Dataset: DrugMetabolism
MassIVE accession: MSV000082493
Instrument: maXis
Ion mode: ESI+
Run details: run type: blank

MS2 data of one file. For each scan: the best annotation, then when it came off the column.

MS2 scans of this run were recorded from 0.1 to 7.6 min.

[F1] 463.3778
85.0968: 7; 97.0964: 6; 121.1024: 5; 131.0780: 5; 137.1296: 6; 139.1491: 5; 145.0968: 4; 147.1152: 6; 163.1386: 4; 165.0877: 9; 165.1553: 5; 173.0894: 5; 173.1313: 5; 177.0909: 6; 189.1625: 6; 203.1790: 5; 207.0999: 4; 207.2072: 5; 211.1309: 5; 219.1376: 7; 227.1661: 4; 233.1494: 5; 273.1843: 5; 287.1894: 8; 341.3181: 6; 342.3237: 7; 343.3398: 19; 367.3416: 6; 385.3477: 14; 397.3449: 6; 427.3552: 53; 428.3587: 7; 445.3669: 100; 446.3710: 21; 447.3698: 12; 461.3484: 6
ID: Tentative composition C29H51O4+. It comes off at 5.6 min.
Peaks:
- m/z 139.1491 C10H19+
- m/z 147.1152 C11H15+
- m/z 173.1313 C13H17+
- m/z 177.0909 C11H13O2+
- m/z 189.1625 C14H21+
- m/z 203.1790 C15H23+
- m/z 207.0999 C12H15O3+
- m/z 211.1309 C12H19O3+
- m/z 219.1376 C14H19O2+
- m/z 341.3181 C25H41+
- m/z 385.3477 C27H45O+
- m/z 397.3449 C28H45O+
- m/z 427.3552 C29H47O2+
- m/z 445.3669 C29H49O3+

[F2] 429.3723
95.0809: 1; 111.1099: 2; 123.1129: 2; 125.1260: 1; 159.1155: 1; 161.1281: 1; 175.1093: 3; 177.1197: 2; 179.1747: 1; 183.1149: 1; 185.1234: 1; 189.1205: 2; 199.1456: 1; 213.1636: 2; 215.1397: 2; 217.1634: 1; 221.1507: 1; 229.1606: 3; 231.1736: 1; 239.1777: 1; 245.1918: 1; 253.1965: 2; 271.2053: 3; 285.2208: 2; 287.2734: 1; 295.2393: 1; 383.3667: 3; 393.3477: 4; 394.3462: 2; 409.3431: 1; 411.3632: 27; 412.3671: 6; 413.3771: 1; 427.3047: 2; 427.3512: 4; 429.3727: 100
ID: Composition C29H49O2+; not identified further. It comes off at 6.1 min.
Peaks:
- m/z 159.1155 C12H15+
- m/z 175.1093 C12H15O+
- m/z 213.1636 C16H21+
- m/z 231.1736 C16H23O+
- m/z 271.2053 C19H27O+
- m/z 285.2208 C20H29O+
- m/z 287.2734 C21H35+
- m/z 383.3667 C28H47+
- m/z 393.3477 C29H45+
- m/z 411.3632 C29H47O+
- m/z 429.3727 precursor

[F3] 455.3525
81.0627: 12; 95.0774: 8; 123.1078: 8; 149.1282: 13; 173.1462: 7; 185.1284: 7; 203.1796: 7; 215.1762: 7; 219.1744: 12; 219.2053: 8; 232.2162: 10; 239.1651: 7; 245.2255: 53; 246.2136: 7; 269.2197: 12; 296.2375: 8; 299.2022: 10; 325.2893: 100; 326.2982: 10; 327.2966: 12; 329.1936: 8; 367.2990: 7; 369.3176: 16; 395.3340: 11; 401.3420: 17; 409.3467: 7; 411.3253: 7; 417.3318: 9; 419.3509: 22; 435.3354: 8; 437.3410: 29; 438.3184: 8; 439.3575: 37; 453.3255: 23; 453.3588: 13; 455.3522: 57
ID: Composition C30H47O3+; not identified further. It comes off at 5.2 min.
Peaks:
- m/z 203.1796 C15H23+
- m/z 215.1762 C16H23+
- m/z 219.1744 C15H23O+
- m/z 239.1651 C14H23O3+
- m/z 245.2255 C18H29+
- m/z 299.2022 C20H27O2+
- m/z 325.2893 C24H37+
- m/z 367.2990 C26H39O+
- m/z 401.3420 C27H45O2+
- m/z 409.3467 C29H45O+
- m/z 411.3253 C28H43O2+
- m/z 417.3318 C27H45O3+
- m/z 437.3410 C30H45O2+
- m/z 455.3522 precursor

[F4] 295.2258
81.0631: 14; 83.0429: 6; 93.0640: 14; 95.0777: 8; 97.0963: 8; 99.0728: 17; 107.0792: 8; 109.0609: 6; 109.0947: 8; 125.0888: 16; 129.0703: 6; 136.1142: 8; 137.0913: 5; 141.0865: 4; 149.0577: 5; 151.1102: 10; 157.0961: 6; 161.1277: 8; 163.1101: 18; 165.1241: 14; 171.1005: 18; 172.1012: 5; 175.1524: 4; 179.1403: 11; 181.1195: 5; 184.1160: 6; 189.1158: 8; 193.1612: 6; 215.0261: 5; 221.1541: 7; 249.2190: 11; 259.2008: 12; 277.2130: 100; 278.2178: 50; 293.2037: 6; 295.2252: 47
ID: Composition C18H31O3+; not identified further. It comes off at 3.4 min.
Ranked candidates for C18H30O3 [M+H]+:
- 8-(5-hexylfuran-2-yl)octanoic acid, CCCCCCc1ccc(CCCCCCCC(=O)O)o1: 0.07
- not listed: 0.93
Peaks:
- m/z 129.0703 C10H9+
- m/z 149.0577 C9H9O2+
- m/z 151.1102 C10H15O+
- m/z 163.1101 C11H15O+
- m/z 171.1005 C9H15O3+
- m/z 221.1541 C14H21O2+
- m/z 249.2190 C17H29O+
- m/z 277.2130 C18H29O2+
- m/z 295.2252 precursor

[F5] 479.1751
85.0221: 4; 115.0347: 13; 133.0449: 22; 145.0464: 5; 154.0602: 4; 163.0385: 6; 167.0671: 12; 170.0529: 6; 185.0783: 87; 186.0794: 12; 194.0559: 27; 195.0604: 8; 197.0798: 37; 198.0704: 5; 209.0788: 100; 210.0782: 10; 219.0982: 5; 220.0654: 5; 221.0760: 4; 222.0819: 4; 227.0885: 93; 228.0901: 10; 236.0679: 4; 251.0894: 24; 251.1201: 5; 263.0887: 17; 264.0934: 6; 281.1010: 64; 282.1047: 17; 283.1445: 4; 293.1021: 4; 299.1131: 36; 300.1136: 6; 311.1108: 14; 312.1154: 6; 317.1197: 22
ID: C20H30O13, [M+H]+: Kelampayoside A or an isomer (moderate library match). COc1cc(OC2OC(COC3OCC(O)(CO)C3O)C(O)C(O)C2O)cc(OC)c1OC. Belongs to Organic oxygen compounds > Organooxygen compounds. It comes off at 2.3 min.
Peaks:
- m/z 163.0385 C9H7O3+
- m/z 185.0783 C9H13O4+
- m/z 197.0798 C10H13O4+
- m/z 209.0788 C11H13O4+
- m/z 219.0982 C13H15O3+
- m/z 227.0885 C11H15O5+
- m/z 251.0894 C13H15O5+
- m/z 263.0887 C14H15O5+
- m/z 281.1010 C14H17O6+
- m/z 299.1131 C14H19O7+
- m/z 311.1108 C15H19O7+

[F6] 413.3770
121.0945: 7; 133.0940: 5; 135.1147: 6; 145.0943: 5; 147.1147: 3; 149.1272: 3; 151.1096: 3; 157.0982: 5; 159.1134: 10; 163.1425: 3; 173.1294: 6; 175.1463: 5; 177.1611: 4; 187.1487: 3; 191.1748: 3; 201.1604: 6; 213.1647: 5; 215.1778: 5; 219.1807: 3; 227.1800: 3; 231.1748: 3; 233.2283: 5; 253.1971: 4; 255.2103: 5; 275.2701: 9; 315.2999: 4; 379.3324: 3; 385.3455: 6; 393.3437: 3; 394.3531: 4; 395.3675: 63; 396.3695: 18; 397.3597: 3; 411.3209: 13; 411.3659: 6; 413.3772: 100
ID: Composition C29H49O+; not identified further. Class: Steroids and steroid derivatives. It comes off at 5.7 min.
Ranked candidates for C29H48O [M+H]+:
- 4,4-dimethyl-8,14-cholestadien-3beta-ol, CC(C)CCCC(C)C1CC=C2C3=C(CCC21C)C1(C)CCC(O)C(C)(C)C1CC3: 0.20
- CC(C)CCCC(C)C1CCC2C3=CC=C4CCC(O)CCC4(C)C(CCC21C)C3: 0.04
- C=C1C(=CC=C2CCCC3(C)C2CCC3C(C)CCCC(C)C)CC(O)CC1CC: 0.03
- not listed: 0.73
Peaks:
- m/z 135.1147 C10H15+
- m/z 147.1147 C11H15+
- m/z 151.1096 C10H15O+
- m/z 175.1463 C13H19+
- m/z 177.1611 C13H21+
- m/z 187.1487 C14H19+
- m/z 213.1647 C16H21+
- m/z 215.1778 C16H23+
- m/z 227.1800 C17H23+
- m/z 231.1748 C16H23O+
- m/z 255.2103 C19H27+
- m/z 275.2701 C20H35+
- m/z 315.2999 C23H39+
- m/z 379.3324 C28H43+
- m/z 385.3455 C27H45O+
- m/z 395.3675 C29H47+
- m/z 413.3772 precursor

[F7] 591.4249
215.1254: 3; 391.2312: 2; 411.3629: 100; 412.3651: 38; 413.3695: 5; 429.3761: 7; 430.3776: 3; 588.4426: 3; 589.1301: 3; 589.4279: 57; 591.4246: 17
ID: Ion C35H59O7+, likely [M+H]+ of C35H58O7; structure open. It comes off at 5.3 min.
Ranked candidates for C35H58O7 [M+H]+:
- CCC(CCC(C)C1CCC2C3C(=O)C=C4CC(OC5OC(CO)C(O)C(O)C5O)CCC4(C)C3CCC12C)C(C)C: 0.47
- not listed: 0.53
Peaks:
- m/z 411.3629 C29H47O+
- m/z 591.4246 precursor

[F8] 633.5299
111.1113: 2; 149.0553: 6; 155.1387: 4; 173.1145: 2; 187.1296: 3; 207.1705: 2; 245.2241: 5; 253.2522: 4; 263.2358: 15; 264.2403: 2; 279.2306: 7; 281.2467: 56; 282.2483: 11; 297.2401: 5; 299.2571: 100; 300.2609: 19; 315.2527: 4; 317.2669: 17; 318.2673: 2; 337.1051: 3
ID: Composition C36H73O8+; not identified further. Class: Fatty Acyls. It comes off at 4.2 min.
Peaks:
- m/z 245.2241 C18H29+
- m/z 253.2522 C17H33O+
- m/z 263.2358 C18H31O+
- m/z 279.2306 C18H31O2+
- m/z 281.2467 C18H33O2+
- m/z 297.2401 C18H33O3+
- m/z 299.2571 C18H35O3+
- m/z 317.2669 C18H37O4+

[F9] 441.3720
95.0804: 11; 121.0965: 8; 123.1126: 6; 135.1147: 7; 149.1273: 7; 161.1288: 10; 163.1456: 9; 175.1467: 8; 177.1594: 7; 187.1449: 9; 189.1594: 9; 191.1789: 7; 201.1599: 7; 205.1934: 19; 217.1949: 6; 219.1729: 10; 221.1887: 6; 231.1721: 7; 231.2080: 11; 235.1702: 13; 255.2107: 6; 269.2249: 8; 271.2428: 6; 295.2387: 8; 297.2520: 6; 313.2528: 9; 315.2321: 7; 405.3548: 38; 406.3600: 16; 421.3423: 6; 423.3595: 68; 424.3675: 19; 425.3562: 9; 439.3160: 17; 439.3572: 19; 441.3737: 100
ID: Ion C30H49O2+, likely [M+H]+ of C30H48O2; structure open. It comes off at 5.5 min.
Peaks:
- m/z 135.1147 C10H15+
- m/z 175.1467 C13H19+
- m/z 191.1789 C14H23+
- m/z 205.1934 C15H25+
- m/z 217.1949 C16H25+
- m/z 219.1729 C15H23O+
- m/z 221.1887 C15H25O+
- m/z 231.1721 C16H23O+
- m/z 231.2080 C17H27+
- m/z 235.1702 C15H23O2+
- m/z 255.2107 C19H27+
- m/z 269.2249 C20H29+
- m/z 271.2428 C20H31+
- m/z 295.2387 C22H31+
- m/z 313.2528 C22H33O+
- m/z 315.2321 C21H31O2+
- m/z 423.3595 C30H47O+
- m/z 441.3737 precursor

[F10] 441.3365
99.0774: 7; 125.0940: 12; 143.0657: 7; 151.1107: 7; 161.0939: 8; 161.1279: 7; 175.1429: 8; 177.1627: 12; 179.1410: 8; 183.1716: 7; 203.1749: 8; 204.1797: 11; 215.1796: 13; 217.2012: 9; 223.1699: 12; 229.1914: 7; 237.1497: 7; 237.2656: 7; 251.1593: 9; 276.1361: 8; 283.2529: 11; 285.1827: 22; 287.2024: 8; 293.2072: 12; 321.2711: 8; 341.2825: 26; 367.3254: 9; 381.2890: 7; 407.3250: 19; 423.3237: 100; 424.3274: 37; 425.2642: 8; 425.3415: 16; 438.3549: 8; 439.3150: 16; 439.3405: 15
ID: Tentative composition C29H45O3+. It comes off at 5.4 min.
Peaks:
- m/z 125.0940 C8H13O+
- m/z 151.1107 C10H15O+
- m/z 161.0939 C11H13O+
- m/z 177.1627 C13H21+
- m/z 179.1410 C12H19O+
- m/z 183.1716 C12H23O+
- m/z 215.1796 C16H23+
- m/z 223.1699 C14H23O2+
- m/z 237.1497 C14H21O3+
- m/z 285.1827 C19H25O2+
- m/z 287.2024 C19H27O2+
- m/z 293.2072 C18H29O3+
- m/z 341.2825 C24H37O+
- m/z 423.3237 C29H43O2+

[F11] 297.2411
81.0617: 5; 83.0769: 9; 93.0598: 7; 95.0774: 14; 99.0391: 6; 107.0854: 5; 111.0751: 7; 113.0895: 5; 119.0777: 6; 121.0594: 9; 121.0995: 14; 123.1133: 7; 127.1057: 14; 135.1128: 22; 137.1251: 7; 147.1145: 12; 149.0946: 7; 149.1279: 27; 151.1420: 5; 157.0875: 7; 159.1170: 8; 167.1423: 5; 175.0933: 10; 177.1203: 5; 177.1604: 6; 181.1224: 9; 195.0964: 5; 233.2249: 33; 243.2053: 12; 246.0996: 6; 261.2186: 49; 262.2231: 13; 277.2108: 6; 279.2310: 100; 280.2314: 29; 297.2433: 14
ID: Composition C18H33O3+; not identified further. It comes off at 3.8 min.
Peaks:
- m/z 107.0854 C8H11+
- m/z 121.0995 C9H13+
- m/z 147.1145 C11H15+
- m/z 149.0946 C10H13O+
- m/z 159.1170 C12H15+
- m/z 167.1423 C11H19O+
- m/z 181.1224 C11H17O2+
- m/z 233.2249 C17H29+
- m/z 261.2186 C18H29O+
- m/z 279.2310 C18H31O2+
- m/z 297.2433 precursor

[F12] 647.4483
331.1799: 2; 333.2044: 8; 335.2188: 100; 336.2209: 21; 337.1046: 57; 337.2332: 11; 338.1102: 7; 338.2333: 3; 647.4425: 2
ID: Composition C36H64NaO8+; not identified further. It comes off at 4.1 min.

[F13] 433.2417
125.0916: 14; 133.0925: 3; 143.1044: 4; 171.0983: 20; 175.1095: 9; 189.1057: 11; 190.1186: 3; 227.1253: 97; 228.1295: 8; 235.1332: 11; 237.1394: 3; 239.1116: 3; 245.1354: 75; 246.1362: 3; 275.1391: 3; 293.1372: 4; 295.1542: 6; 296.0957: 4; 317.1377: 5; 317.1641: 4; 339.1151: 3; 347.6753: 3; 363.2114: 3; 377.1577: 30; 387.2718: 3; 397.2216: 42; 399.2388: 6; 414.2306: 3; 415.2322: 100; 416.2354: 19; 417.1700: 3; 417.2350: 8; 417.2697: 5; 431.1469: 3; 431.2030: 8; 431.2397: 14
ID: Tentative composition C21H37O9+. It comes off at 3.5 min.
Peaks:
- m/z 143.1044 C8H15O2+
- m/z 175.1095 C12H15O+
- m/z 227.1253 C12H19O4+
- m/z 235.1332 C14H19O3+
- m/z 245.1354 C12H21O5+
- m/z 317.1377 C18H21O5+
- m/z 397.2216 C21H33O7+
- m/z 415.2322 C21H35O8+

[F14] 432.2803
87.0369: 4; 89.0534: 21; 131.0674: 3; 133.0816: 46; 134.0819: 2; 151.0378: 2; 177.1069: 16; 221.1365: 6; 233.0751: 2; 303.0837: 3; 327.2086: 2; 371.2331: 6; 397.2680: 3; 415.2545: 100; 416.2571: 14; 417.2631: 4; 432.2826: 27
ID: Composition C18H42NO10+; not identified further. This ion alone may not settle the call. It comes off at 2.4 min.
Peaks:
- m/z 221.1365 C10H21O5+
- m/z 415.2545 C18H39O10+
- m/z 432.2826 precursor

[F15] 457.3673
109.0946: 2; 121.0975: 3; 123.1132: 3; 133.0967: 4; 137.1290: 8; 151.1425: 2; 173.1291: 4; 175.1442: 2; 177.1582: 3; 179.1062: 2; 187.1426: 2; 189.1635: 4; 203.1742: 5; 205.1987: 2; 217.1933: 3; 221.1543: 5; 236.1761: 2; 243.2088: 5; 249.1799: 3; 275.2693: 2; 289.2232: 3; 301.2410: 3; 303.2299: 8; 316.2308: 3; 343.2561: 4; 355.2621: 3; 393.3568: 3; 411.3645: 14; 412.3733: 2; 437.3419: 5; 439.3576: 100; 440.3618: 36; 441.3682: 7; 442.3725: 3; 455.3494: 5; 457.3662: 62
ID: Ion C30H49O3+, likely [M+H]+ of C30H48O3; structure open. It comes off at 5.7 min.
Ranked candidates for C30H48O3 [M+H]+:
- Bryonolic acid, CC1(C(=O)O)CCC2(C)CCC3(C)C4=C(CCC3(C)C2C1)C1(C)CCC(O)C(C)(C)C1CC4: 0.22
- Beta-Peltoboykinolic Acid, CC1(C)CCC2(C)CCC3(C(=O)O)C(=CCC4C5(C)CCC(O)C(C)(C)C5CCC43C)C2C1: 0.11
- Polpunonic acid, CC1C(=O)CCC2C1(C)CCC1C2(C)CCC2(C)C3CC(C)(C(=O)O)CCC3(C)CCC12C: 0.07
- Katonic acid, CC1(C(=O)O)CCC2(C)CCC3(C)C(=CCC4C5(C)CCC(O)C(C)(C)C5CCC43C)C2C1: 0.05
- not listed: 0.55
Peaks:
- m/z 189.1635 C14H21+
- m/z 221.1543 C14H21O2+
- m/z 243.2088 C18H27+
- m/z 303.2299 C20H31O2+
- m/z 411.3645 C29H47O+
- m/z 439.3576 C30H47O2+
- m/z 457.3662 precursor
